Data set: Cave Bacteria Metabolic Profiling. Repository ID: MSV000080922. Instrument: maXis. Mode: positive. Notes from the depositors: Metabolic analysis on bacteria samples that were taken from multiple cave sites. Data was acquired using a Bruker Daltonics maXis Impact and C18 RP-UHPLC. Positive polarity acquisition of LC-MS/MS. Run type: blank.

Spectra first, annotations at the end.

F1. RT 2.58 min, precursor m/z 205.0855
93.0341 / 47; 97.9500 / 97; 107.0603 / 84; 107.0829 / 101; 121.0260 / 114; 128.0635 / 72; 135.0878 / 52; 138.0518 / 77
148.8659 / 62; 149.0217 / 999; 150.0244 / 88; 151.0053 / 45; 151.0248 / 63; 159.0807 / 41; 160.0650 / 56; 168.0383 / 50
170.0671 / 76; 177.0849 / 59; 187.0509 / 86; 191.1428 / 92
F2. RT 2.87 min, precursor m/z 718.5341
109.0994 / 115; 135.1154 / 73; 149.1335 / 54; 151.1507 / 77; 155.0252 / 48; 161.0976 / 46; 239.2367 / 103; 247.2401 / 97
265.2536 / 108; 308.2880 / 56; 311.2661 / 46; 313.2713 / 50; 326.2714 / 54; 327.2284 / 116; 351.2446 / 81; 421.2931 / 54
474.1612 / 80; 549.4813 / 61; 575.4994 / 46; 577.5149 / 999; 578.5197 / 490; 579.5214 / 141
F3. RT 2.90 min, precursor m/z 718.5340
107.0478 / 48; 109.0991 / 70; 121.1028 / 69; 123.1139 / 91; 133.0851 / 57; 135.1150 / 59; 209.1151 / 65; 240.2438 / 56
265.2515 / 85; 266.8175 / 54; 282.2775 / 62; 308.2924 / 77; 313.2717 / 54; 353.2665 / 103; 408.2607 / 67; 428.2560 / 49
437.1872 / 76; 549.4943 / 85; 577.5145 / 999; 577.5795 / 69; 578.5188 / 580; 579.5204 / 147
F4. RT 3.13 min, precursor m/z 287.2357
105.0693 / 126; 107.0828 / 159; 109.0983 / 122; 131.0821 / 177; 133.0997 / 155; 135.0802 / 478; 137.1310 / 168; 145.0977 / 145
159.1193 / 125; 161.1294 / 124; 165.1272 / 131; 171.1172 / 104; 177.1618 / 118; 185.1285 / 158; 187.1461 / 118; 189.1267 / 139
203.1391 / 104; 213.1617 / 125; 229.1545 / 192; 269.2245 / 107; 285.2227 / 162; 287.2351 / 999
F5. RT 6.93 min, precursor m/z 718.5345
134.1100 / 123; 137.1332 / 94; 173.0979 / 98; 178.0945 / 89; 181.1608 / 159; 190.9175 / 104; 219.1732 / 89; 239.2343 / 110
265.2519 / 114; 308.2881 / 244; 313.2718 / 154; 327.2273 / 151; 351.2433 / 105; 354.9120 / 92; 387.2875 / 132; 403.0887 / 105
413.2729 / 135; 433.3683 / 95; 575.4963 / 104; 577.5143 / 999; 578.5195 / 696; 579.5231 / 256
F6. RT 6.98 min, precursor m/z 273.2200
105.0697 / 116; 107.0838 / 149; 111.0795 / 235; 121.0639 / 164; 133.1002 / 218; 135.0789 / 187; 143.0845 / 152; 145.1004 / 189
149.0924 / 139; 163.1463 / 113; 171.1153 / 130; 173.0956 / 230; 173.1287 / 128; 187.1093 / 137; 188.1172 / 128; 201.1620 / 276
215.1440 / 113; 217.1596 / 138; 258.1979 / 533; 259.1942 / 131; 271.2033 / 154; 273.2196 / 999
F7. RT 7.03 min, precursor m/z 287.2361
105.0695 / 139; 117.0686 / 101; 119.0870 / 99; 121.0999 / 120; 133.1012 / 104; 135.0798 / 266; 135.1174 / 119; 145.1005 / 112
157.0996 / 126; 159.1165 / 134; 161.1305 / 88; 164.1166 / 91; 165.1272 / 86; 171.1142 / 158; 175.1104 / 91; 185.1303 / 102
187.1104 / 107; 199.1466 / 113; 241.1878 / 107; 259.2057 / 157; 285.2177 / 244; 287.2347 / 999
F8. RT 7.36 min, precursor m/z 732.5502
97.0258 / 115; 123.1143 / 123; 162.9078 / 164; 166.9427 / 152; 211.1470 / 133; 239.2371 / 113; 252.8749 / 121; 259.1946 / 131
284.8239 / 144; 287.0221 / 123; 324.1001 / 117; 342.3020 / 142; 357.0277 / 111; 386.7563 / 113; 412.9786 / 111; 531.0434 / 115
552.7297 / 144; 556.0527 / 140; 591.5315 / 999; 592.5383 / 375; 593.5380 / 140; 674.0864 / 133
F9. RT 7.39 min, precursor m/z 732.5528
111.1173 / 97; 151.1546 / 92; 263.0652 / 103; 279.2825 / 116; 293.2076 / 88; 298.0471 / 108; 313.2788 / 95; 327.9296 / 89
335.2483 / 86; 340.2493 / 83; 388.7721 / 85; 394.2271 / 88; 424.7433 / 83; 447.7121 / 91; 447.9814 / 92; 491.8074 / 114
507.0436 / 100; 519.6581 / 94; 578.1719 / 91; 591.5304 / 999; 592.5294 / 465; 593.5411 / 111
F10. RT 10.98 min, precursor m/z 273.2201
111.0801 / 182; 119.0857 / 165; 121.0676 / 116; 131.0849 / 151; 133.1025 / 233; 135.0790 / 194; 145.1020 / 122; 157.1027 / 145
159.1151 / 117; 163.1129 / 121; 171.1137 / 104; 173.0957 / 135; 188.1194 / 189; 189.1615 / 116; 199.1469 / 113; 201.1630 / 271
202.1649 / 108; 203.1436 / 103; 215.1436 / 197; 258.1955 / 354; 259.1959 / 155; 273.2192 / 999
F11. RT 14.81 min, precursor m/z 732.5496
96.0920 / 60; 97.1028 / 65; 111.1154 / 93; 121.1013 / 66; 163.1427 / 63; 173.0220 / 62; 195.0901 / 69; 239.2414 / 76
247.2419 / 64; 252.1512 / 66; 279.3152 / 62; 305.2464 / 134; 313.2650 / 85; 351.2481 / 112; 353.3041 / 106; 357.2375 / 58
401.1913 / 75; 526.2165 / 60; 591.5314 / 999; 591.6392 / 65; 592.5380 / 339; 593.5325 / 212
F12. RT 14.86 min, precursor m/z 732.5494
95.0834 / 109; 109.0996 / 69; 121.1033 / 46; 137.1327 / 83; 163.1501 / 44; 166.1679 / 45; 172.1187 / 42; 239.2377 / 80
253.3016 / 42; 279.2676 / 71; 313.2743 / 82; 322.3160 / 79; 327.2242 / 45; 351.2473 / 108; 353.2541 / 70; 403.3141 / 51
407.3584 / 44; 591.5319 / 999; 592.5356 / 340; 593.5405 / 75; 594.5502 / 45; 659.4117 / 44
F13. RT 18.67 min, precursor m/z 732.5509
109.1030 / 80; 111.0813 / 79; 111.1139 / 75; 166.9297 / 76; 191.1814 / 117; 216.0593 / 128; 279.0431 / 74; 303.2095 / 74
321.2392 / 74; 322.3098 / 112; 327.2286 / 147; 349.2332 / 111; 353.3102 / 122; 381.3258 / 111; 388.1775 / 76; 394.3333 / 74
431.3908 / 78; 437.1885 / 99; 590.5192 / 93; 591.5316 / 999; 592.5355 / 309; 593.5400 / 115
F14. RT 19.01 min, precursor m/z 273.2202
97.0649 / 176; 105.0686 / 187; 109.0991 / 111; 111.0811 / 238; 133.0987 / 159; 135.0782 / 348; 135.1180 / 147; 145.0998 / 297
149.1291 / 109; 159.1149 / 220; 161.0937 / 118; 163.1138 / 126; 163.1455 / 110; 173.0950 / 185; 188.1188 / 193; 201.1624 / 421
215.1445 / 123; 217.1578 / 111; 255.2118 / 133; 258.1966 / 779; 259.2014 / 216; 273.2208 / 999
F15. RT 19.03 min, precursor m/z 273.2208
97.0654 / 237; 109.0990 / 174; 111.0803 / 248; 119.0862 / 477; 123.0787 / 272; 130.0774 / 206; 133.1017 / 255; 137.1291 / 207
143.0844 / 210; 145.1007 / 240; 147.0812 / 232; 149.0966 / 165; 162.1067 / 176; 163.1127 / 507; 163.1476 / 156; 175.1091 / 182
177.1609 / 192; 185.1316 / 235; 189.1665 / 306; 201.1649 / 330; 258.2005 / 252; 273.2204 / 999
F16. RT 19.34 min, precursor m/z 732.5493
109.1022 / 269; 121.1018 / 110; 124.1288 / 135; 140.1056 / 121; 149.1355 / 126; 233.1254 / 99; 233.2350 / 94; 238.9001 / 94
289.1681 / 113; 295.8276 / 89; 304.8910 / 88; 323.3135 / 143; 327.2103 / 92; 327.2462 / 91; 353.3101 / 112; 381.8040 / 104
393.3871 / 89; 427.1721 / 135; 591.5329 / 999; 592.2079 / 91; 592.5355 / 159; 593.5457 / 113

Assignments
F1 (205.0855): Ion formula C12H13O3+; adduct and structure open.
F2 (718.5341): [M+H]+ of PE 34:1, C39H76NO8P (rule-based lipid annotation).
F3 (718.5340): Level 3: PE 34:1 | C39H76NO8P | [M+H]+.
F4 (287.2357): Ion formula C20H31O+; adduct and structure open.
F5 (718.5345): Level 3: PE 34:1 | C39H76NO8P | [M+H]+.
F6 (273.2200): Ion formula C19H29O+; adduct and structure open. (p = 0.99)
F7 (287.2361): Ion formula C20H31O+; adduct and structure open.
F8 (732.5502): [M+H]+ of PE 35:1, C40H78NO8P (rule-based lipid annotation).
F9 (732.5528): PE 35:1, C40H78NO8P, [M+H]+; phosphatidylethanolamine by its class-specific fragments.
F10 (273.2201): Ion formula C19H29O+; adduct and structure open.
F11 (732.5496): PE 35:1, C40H78NO8P, [M+H]+; phosphatidylethanolamine by its class-specific fragments.
F12 (732.5494): PE 35:1, C40H78NO8P, [M+H]+; phosphatidylethanolamine by its class-specific fragments.
F13 (732.5509): [M+H]+ of PE 35:1, C40H78NO8P (rule-based lipid annotation).
F14 (273.2202): Ion formula C19H29O+; adduct and structure open. (p = 0.99)
F15 (273.2208): Ion formula C19H29O+; adduct and structure open.
F16 (732.5493): Lipid: PE 35:1 (C40H78NO8P, [M+H]+).
